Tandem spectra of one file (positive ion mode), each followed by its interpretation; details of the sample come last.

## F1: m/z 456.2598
strong (>30%): 81.070 [C6H9+] 85.029 [C4H5O2+] 93.070 [C7H9+] 95.086 [C7H11+] 99.044 [C5H7O2+] 107.086 [C8H11+] 109.065 [C7H9O+] 109.101 [C8H13+] 119.086 [C9H11+] 121.101 [C9H13+] 133.101 [C10H13+] 229.145 315.161 329.177 357.172 389.198 407.171 407.210 421.229
medium (5-30%): 269.155 297.150 361.204
Which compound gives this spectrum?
Ion C23H38NO8+, likely [M+NH4]+ of C23H34O8; structure open. Estimated probability 0.98. Elutes at 9.5 min.

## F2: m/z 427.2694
strong (>30%): 93.070 [C7H9+] 95.086 [C7H11+] 107.086 [C8H11+] 171.066 [C8H11O4+]
medium (5-30%): 81.070 [C6H9+] 97.029 [C5H5O2+] 105.070 [C8H9+] 107.049 [C7H7O+] 109.065 [C7H9O+] 109.101 [C8H13+] 119.086 [C9H11+] 121.101 [C9H13+] 123.081 [C8H11O+] 133.101 [C10H13+] 135.081 [C9H11O+] 137.096 [C9H13O+] 145.101 [C11H13+] 147.117 [C11H15+] 149.133 [C11H17+] 165.128 [C11H17O+] 169.086 [C9H13O3+] 173.133 [C13H17+]
What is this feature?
Composition C23H39O7+; not identified further. Estimated probability 1.00. Elutes at 10.5 min.

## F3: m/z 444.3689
strong (>30%): 85.029 [C4H5O2+] 99.044 [C5H7O2+] 444.370 [precursor]
medium (5-30%): 95.086 [C7H11+] 96.081 [C6H10N+] 113.060 [C6H9O2+] 124.112 [C8H14N+] 285.149 345.171 367.284 [C22H39O4+ (C3H11NO lost)] 377.198
weak (<5%): 81.070 [C6H9+] 93.070 [C7H9+] 97.065 [C6H9O+] 107.086 [C8H11+] 109.065 109.101 [C8H13+] 121.101 [C9H13+] 133.101 144.102 317.176 363.182
What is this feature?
CAR 18:0;O, C25H49NO5, [M+H]+; acylcarnitine by its class-specific fragments. Elutes at 9.5 min.

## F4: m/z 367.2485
strong (>30%): 215.143 233.154 [C15H21O2+] 247.170 [C16H23O2+] 299.201 [C20H27O2+ (CH8O3 lost)] 317.211 [C20H29O3+ (CH6O2 lost)] 331.227 [C21H31O3+ (2 H2O lost)]
medium (5-30%): 81.070 [C6H9+] 85.101 [C6H13+] 95.086 [C7H11+] 107.086 [C8H11+] 109.065 [C7H9O+] 109.101 [C8H13+] 119.086 [C9H11+] 121.101 [C9H13+] 123.081 [C8H11O+] 133.101 [C10H13+] 135.081 [C9H11O+] 145.101 [C11H13+] 197.133 [C15H17+] 267.175 [C19H23O+] 285.185 [C19H25O2+ (C2H10O3 lost)] 349.240
Best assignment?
Ion C21H35O5+, likely [M+H]+ of C21H34O5; structure open. Estimated probability 0.91. Elutes at 10.3 min.

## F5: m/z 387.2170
strong (>30%): 81.070 [C6H9+] 93.070 [C7H9+] 95.086 [C7H11+] 105.070 [C8H9+] 107.086 [C8H11+] 109.065 [C7H9O+] 109.101 [C8H13+] 119.086 [C9H11+] 121.101 [C9H13+] 123.081 [C8H11O+] 133.101 [C10H13+] 145.101 [C11H13+] 149.096 [C10H13O+] 157.101 [C12H13+] 171.117 [C13H15+] 227.146 237.111 267.175 [C19H23O+] 309.186 [C21H25O2+ (C2H6O3 lost)] 341.212 [C22H29O3+ (CH2O2 lost)] 355.192 [C22H27O4+ (CH4O lost)] 387.217 [precursor]
Identity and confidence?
Composition C23H31O5+; not identified further. Estimated probability 1.00. Elutes at 10.1 min.

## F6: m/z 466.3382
strong (>30%): 219.211 [C16H27+] 237.222 [C16H29O+] 269.248 [C17H33O2+]
medium (5-30%): 81.070 [C6H9+] 83.086 [C6H11+] 93.070 [C7H9+] 95.086 [C7H11+] 97.065 [C6H9O+] 97.101 [C7H13+] 107.086 [C8H11+] 109.101 [C8H13+] 111.081 [C7H11O+] 115.076 [C6H11O2+] 119.086 [C9H11+] 121.101 [C9H13+] 123.117 [C9H15+] 125.096 [C8H13O+] 133.101 [C10H13+] 135.117 [C10H15+] 149.133 [C11H17+] 163.148 [C12H19+] 431.250
Annotation?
Ion C23H48NO8+, likely [M+NH4]+ of C23H44O8; structure open. Class: Fatty Acyls. Estimated probability 0.99. Elutes at 9.9 min.

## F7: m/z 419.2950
strong (>30%): 81.070 [C6H9+] 95.086 [C7H11+] 109.101 [C8H13+] 401.285 [C29H37O+ (H2O lost)] 419.299 [precursor]
medium (5-30%): 83.086 [C6H11+] 91.055 [C7H7+] 97.101 [C7H13+] 105.070 [C8H9+] 107.086 [C8H11+] 119.086 [C9H11+] 121.101 [C9H13+] 123.118 [C9H15+] 137.133 [C10H17+] 207.117 [C16H15+] 209.133 [C16H17+] 221.134 [C17H17+] 235.112 [C17H15O+] 235.150 261.128 [C19H17O+] 261.165 263.145
What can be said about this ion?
Composition C29H39O2+; not identified further. Estimated probability 0.91. Elutes at 11.5 min.

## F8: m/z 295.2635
strong (>30%): 81.070 [C6H9+] 83.086 [C6H11+] 93.070 [C7H9+] 95.086 [C7H11+] 97.101 [C7H13+] 107.086 [C8H11+] 109.101 [C8H13+] 111.117 [C8H15+] 119.086 [C9H11+] 121.101 [C9H13+] 123.117 [C9H15+] 133.101 [C10H13+] 135.117 [C10H15+] 147.117 [C11H15+] 149.133 [C11H17+] 161.133 [C12H17+] 163.148 [C12H19+] 175.148 245.227 [C18H29+ (CH6O2 lost)] 263.237 [C18H31O+ (CH4O lost)]
medium (5-30%): 105.070 [C8H9+] 263.164
Best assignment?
Composition C19H35O2+; not identified further. Class: Fatty Acyls. Estimated probability 1.00. Elutes at 10.2 min.

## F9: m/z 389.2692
strong (>30%): 81.070 [C6H9+] 95.086 [C7H11+] 97.065 [C6H9O+] 99.081 [C6H11O+] 107.086 [C8H11+] 109.065 [C7H9O+] 119.086 [C9H11+] 121.101 [C9H13+] 133.102 [C10H13+] 145.101 [C11H13+] 149.024 [C8H5O3+] 263.144
medium (5-30%): 93.070 [C7H9+] 105.070 [C8H9+] 109.101 [C8H13+] 123.117 [C9H15+] 157.101 [C12H13+] 159.117 [C12H15+] 173.133 [C13H17+] 187.148 [C14H19+] 197.133 [C15H17+] 357.243 [C23H33O3+ (CH4O lost)]
Identity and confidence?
Ion C24H37O4+, likely [M+H]+ of C24H36O4; structure open. Estimated probability 0.83. Elutes at 11.2 min.

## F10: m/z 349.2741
strong (>30%): 191.107 [C12H15O2+] 261.185 [C17H25O2+ (C5H12O lost)] 317.212 317.248 [C21H33O2+ (CH4O lost)]
medium (5-30%): 79.055 [C6H7+] 81.070 [C6H9+] 93.070 [C7H9+] 97.101 [C7H13+] 107.086 [C8H11+] 109.101 [C8H13+] 121.101 [C9H13+] 125.096 [C8H13O+] 135.081 [C9H11O+] 135.117 [C10H15+] 153.091 [C9H13O2+] 163.076 [C10H11O2+] 191.143 [C13H19O+] 203.128 231.159 233.154 [C15H21O2+] 289.217 [C19H29O2+ (C3H8O lost)] 289.253 [C20H33O+ (C2H4O2 lost)]
What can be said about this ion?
Composition C22H37O3+; not identified further. Estimated probability 0.99. Elutes at 11.2 min.

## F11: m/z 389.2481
strong (>30%): 81.070 [C6H9+] 99.081 [C6H11O+] 263.144 [C19H19O+] 389.246 [precursor]
medium (5-30%): 79.055 [C6H7+] 85.065 [C5H9O+] 93.070 [C7H9+] 95.086 [C7H11+] 97.065 [C6H9O+] 105.070 [C8H9+] 107.086 [C8H11+] 109.065 [C7H9O+] 109.102 [C8H13+] 133.101 [C10H13+] 145.101 [C11H13+] 157.102 [C12H13+] 159.117 [C12H15+] 193.121 248.120 261.127 273.186 [C18H25O2+] 357.243
Annotation?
Level 4: C27H33O2+. Elutes at 11.3 min.

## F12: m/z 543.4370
strong (>30%): 128.144 [C8H18N+] 139.076 [C8H11O2+] 142.159 [C9H20N+] 154.123 [C9H16NO+] 156.102 [C8H14NO2+] 174.113 [C8H16NO3+] 186.149 [C10H20NO2+] 188.128 [C9H18NO3+] 279.232 [C18H31O2+] 311.258 [C19H35O3+] 498.380 [C28H52NO6+ (C2H7N lost)]
medium (5-30%): 81.070 [C6H9+] 83.086 [C6H11+] 95.086 [C7H11+] 109.101 [C8H13+] 111.081 [C7H11O+] 135.117 [C10H15+] 169.123 [C10H17O2+] 189.112 [C9H17O4+] 233.227 [C17H29+] 312.254 [C18H34NO3+] 356.244 [C19H34NO5+]
Identity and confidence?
Composition C30H59N2O6+; not identified further. Estimated probability 0.91. Elutes at 10.8 min.

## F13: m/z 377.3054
strong (>30%): 261.185 [C17H25O2+] 345.242 345.280 [C23H37O2+ (CH4O lost)]
medium (5-30%): 81.070 [C6H9+] 85.065 [C5H9O+] 93.070 [C7H9+] 95.086 [C7H11+] 107.086 [C8H11+] 121.101 [C9H13+] 133.101 [C10H13+] 135.117 [C10H15+] 147.117 [C11H15+] 153.128 [C10H17O+] 163.112 [C11H15O+] 165.127 [C11H17O+] 177.128 [C12H17O+] 191.107 [C12H15O2+] 191.143 [C13H19O+] 203.143 [C14H19O+] 231.159 289.217 [C19H29O2+ (C5H12O lost)] 317.285 [C22H37O+ (C2H4O2 lost)]
Annotation?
Composition C24H41O3+; not identified further. Estimated probability 0.99. Elutes at 11.6 min.

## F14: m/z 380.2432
strong (>30%): 81.070 [C6H9+] 89.060 95.086 [C7H11+] 107.086 [C8H11+] 117.055 [C5H9O3+] 119.086 [C9H11+] 121.101 [C9H13+] 133.101 [C10H13+] 151.097 [C6H15O4+] 163.148 [C12H19+] 174.953 189.128 [C13H17O+] 217.123 [C14H17O2+] 225.185 [C14H25O2+] 271.134 285.186 [C19H25O2+ (C2H9NO3 lost)] 313.181 [C20H25O3+ (CH9NO2 lost)] 331.155 331.191 [C20H27O4+ (CH7NO lost)] 331.249 345.207 [C21H29O4+ (H2O + NH3 lost)] 363.218 [C21H31O5+ (NH3 lost)]
What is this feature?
Ion C21H34NO5+, likely [M+NH4]+ of C21H30O5; structure open. Estimated probability 0.99. Elutes at 10.0 min.

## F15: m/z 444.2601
strong (>30%): 133.101 [C10H13+] 186.149 [C10H20NO2+] 217.123 [C14H17O2+] 253.123 271.134 285.149 299.129 303.159 313.144 [C19H21O4+] 317.176 331.155 [C19H23O5+] 345.170 [C20H25O5+ (C2H13NO3 lost)] 363.181 [C20H27O6+ (C2H11NO2 lost)] 395.211
medium (5-30%): 95.086 [C7H11+] 99.044 [C5H7O2+] 107.086 [C8H11+] 119.086 [C9H11+] 225.129 [C16H17O+] 243.138 [C16H19O2+] 281.118 377.198 [C21H29O6+ (CH9NO2 lost)]
Best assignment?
Composition C22H38NO8+; not identified further. Another ion of the same compound would help confirm this. Estimated probability 0.94. Elutes at 9.8 min.

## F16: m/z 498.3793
strong (>30%): 139.075 [C8H11O2+] 140.107 [C8H14NO+] 142.159 [C9H20N+] 156.102 [C8H14NO2+] 172.133 [C9H18NO2+] 174.113 [C8H16NO3+] 188.128 [C9H18NO3+]
medium (5-30%): 81.070 [C6H9+] 83.086 [C6H11+] 95.086 [C7H11+] 111.081 [C7H11O+] 121.101 [C9H13+] 128.107 [C7H14NO+] 138.091 [C8H12NO+] 141.127 [C9H17O+] 183.138 [C11H19O2+] 189.112 [C9H17O4+] 279.232 [C18H31O2+] 310.202 [C17H28NO4+] 311.258 [C19H35O3+] 342.228 [C18H32NO5+] 498.380 [precursor]
Which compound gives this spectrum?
Composition C28H52NO6+; not identified further. Estimated probability 0.98. Elutes at 10.8 min.

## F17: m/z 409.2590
strong (>30%): 81.070 [C6H9+] 93.070 [C7H9+] 95.086 [C7H11+] 105.070 [C8H9+] 107.086 [C8H11+] 109.065 [C7H9O+] 109.101 [C8H13+] 119.086 [C9H11+] 121.101 [C9H13+] 123.081 [C8H11O+] 133.101 [C10H13+] 145.101 [C11H13+] 165.128 [C11H17O+]
medium (5-30%): 95.049 [C6H7O+] 131.086 [C10H11+] 135.081 [C9H11O+] 147.117 [C11H15+] 149.096 [C10H13O+] 157.101 [C12H13+] 159.117 [C12H15+] 173.096 [C12H13O+] 183.117
Which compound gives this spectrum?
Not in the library, but it fragments like 5-[5-(acetyloxymethyl)-1,2,4a-trimethyl-7-oxo-3,4,8,8a-tetrahydro-2H-naphthalen-1-yl]-3-methylpentanoic acid (CC(=O)OCC1=CC(=O)CC2C1(C)CCC(C)C2(C)CCC(C)CC(=O)O) offset by +30.0106 = +CH2O. (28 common, 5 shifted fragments) Ion C23H37O6+, neutral C23H36O6. The formula is firmer than the structure. Elutes at 10.5 min.

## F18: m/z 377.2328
strong (>30%): 81.070 [C6H9+] 93.070 [C7H9+] 95.086 [C7H11+] 107.086 [C8H11+] 119.086 [C9H11+] 121.101 [C9H13+] 133.101 [C10H13+] 145.101 [C11H13+]
medium (5-30%): 105.070 [C8H9+] 109.065 [C7H9O+] 109.101 [C8H13+] 123.081 [C8H11O+] 131.086 [C10H11+] 135.081 [C9H11O+] 147.117 [C11H15+] 157.101 [C12H13+] 159.117 [C12H15+] 161.096 [C11H13O+] 171.117 [C13H15+] 173.133 [C13H17+] 345.206 377.236 [precursor]
Identity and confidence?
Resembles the [M+H]+ spectrum of 5-[5-(acetyloxymethyl)-1,2,4a-trimethyl-7-oxo-3,4,8,8a-tetrahydro-2H-naphthalen-1-yl]-3-methylpentanoic acid (CC(=O)OCC1=CC(=O)CC2C1(C)CCC(C)C2(C)CCC(C)CC(=O)O, m/z 379.2479); the precursor differs by -H2. 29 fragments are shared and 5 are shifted. Likely C22H32O5, observed as [M+H]+. The formula is firmer than the structure. Elutes at 10.5 min.

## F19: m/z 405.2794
strong (>30%): 81.070 [C6H9+] 95.086 [C7H11+] 105.070 [C8H9+] 387.269 [C28H35O+ (H2O lost)] 405.283 [precursor]
medium (5-30%): 83.086 [C6H11+] 107.086 [C8H11+] 109.065 [C7H9O+] 109.101 [C8H13+] 119.086 [C9H11+] 121.102 [C9H13+] 123.117 [C9H15+] 133.101 [C10H13+] 137.133 [C10H17+] 149.023 157.101 [C12H13+] 209.133 [C16H17+] 221.135 235.111 [C17H15O+] 261.127 [C19H17O+] 261.164 [C20H21+] 263.143 [C19H19O+]
Best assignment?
Composition C28H37O2+; not identified further. Estimated probability 0.97. Elutes at 11.3 min.

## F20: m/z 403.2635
strong (>30%): 95.086 [C7H11+] 113.096 [C7H13O+] 263.143 [C19H19O+] 403.263 [precursor]
medium (5-30%): 129.018 248.120 287.202
weak (<5%): 81.070 85.065 93.070 105.070 107.085 109.065 109.101 121.101 133.101 139.003 157.014 157.101 185.081 245.133 261.128 [C19H17O+]
Which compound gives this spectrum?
Formula only (level 4): ion C28H35O2+; adduct uncertain. Elutes at 11.4 min.

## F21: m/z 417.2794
strong (>30%): 109.101 [C8H13+] 127.112 [C8H15O+] 417.281 [precursor]
medium (5-30%): 81.070 [C6H9+] 83.086 [C6H11+] 93.070 [C7H9+] 95.086 [C7H11+] 105.070 [C8H9+] 107.086 [C8H11+] 113.096 [C7H13O+] 121.102 [C9H13+] 123.117 [C9H15+] 133.101 [C10H13+] 135.117 [C10H15+] 155.086 [C12H11+] 209.133 [C16H17+] 221.134 235.113 [C17H15O+] 235.148 [C18H19+] 261.127 [C19H17O+] 263.143 [C19H19O+] 385.252
Which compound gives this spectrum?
Precursor ion composition C29H37O2+; no structure assigned. Elutes at 11.6 min.

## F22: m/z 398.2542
strong (>30%): 95.086 [C7H11+] 107.086 [C8H11+] 119.086 [C9H11+] 133.101 [C10H13+] 253.160 [C18H21O+] 271.171 [C18H23O2+] 285.186 [C19H25O2+] 289.181 [C18H25O3+] 299.165 [C19H23O3+ (C2H13NO3 lost)] 303.197 313.180 [C20H25O3+ (CH11NO3 lost)] 317.176 [C19H25O4+ (C2H11NO2 lost)] 331.190 [C20H27O4+ (CH9NO2 lost)] 349.165 349.203 363.218 [C21H31O5+ (H2O + NH3 lost)] 381.231
medium (5-30%): 81.070 [C6H9+] 109.101 [C8H13+] 121.101 [C9H13+] 257.155 281.154 [C19H21O2+]
Which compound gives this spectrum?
Ion C21H36NO6+, likely [M+NH4]+ of C21H32O6; structure open. Estimated probability 1.00. Elutes at 10.0 min.

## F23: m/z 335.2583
strong (>30%): 303.232 [C20H31O2+ (CH4O lost)]
medium (5-30%): 95.085 107.086 [C8H11+] 119.086 [C9H11+] 179.143 [C12H19O+] 191.143 [C13H19O+] 219.139 [C14H19O2+] 275.237 [C19H31O+ (C2H4O2 lost)] 285.222 [C20H29O+ (CH6O2 lost)] 335.259 [precursor]
weak (<5%): 79.053 81.069 [C6H9+] 109.101 121.101 [C9H13+] 123.081 133.101 135.081 [C9H11O+] 147.117 149.096 [C10H13O+] 163.148 175.148 177.128
Identity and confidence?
Ion C21H35O3+, likely [M+H]+ of C21H34O3; structure open. Estimated probability 0.88. Elutes at 11.0 min.

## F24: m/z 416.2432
strong (>30%): 81.070 [C6H9+] 95.086 [C7H11+] 99.044 [C5H7O2+] 109.101 [C8H13+] 121.101 [C9H13+] 191.180 [C14H23+] 398.234 [C24H32NO4+ (H2O lost)] 416.244 [precursor]
medium (5-30%): 93.070 [C7H9+] 105.070 [C8H9+] 107.086 [C8H11+] 119.086 [C9H11+] 123.117 [C9H15+] 133.101 [C10H13+] 135.117 [C10H15+] 137.133 [C10H17+] 256.097 [C15H14NO3+] 262.108 [C14H16NO4+] 274.108 [C15H16NO4+] 316.155 [C18H22NO4+] 354.243 [C23H32NO2+ (CH2O3 lost)] 380.223 [C24H30NO3+ (2 H2O lost)]
Best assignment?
Composition C24H34NO5+; not identified further. Estimated probability 0.99. Elutes at 10.4 min.

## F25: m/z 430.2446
strong (>30%): 99.044 [C5H7O2+] 317.140 349.165 [C19H25O6+ (C2H11NO2 lost)] 381.192 [C20H29O7+ (CH7NO lost)]
medium (5-30%): 81.070 [C6H9+] 93.070 [C7H9+] 95.086 [C7H11+] 107.086 [C8H11+] 119.086 [C9H11+] 133.029 [C8H5O2+] 133.101 [C10H13+] 229.123 [C15H17O2+] 243.138 257.118 271.134 285.113 289.145 299.129 [C18H19O4+] 303.160 [C18H23O4+] 321.171 331.155 [C19H23O5+ (C2H13NO3 lost)] 363.184
What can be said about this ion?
Ion C21H36NO8+, likely [M+NH4]+ of C21H32O8; structure open. Estimated probability 0.93. Elutes at 9.5 min.

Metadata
Source given for the study: environmental samples
MS platform: Q Exactive
Study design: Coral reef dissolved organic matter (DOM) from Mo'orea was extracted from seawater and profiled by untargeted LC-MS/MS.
Material: seawater DOM (PPL extract)
Method: Q Exactive LC-MS/MS, PPL extract
Setting: coral reef, Mo'orea
Dataset: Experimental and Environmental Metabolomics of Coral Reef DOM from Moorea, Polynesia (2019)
